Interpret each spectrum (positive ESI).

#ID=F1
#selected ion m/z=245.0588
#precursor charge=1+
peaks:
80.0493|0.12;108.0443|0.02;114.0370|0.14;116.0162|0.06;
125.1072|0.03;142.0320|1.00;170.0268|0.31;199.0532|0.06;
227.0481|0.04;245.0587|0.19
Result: The ion is C9H13N2O4S+. Likely class: Carboxylic acids and derivatives. Confidence 1.00. tR 8.9 min. CE 40.

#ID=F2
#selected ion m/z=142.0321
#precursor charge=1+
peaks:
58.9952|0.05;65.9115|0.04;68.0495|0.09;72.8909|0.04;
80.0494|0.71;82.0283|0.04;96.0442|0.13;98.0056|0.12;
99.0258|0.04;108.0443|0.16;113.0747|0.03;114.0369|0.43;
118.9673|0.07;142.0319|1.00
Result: The ion is C6H8NOS+. Confidence 0.98. tR 9.0 min. CE 40.

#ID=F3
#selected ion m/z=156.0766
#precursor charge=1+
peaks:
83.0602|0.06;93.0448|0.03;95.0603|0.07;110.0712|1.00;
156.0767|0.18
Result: C6H9N3O2, seen as [M+H]+. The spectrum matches histidine, NC(Cc1cnc[nH]1)C(=O)O (MSI level 2). Class: Organic acids and derivatives > Carboxylic acids and derivatives. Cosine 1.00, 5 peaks. tR 9.0 min. CE 40.

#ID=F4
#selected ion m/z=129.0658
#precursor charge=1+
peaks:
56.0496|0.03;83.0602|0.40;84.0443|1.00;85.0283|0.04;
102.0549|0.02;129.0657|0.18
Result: The ion is C5H9N2O2+. Likely class: Carboxylic acids and derivatives. Confidence 1.00. tR 9.1 min. CE 40.
Candidates, with the chance of each: Glutamine, NC(=O)CCC(N)C(=O)O as [M+H-H2O]+ (0.30) | 2-Amino-4-cyanobutanoic acid, N#CCCC(N)C(=O)O as [M+H]+ (0.17) | 5-amino-3,4-dihydro-2H-pyrrole-2-carboxylic acid, NC1=NC(C(=O)O)CC1 as [M+H]+ (0.06) | something else (0.47)

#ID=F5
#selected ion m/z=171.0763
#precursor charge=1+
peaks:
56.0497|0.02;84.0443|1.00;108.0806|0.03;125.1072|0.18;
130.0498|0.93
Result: The ion is C7H11N2O3+. Confidence 1.00. tR 9.1 min. CE 40.

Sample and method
Mass spectrometer: Thermo Q Exactive HF-X Orbitrap
Method: data-dependent MS/MS, positive mode
Run type: pooled QC
Sample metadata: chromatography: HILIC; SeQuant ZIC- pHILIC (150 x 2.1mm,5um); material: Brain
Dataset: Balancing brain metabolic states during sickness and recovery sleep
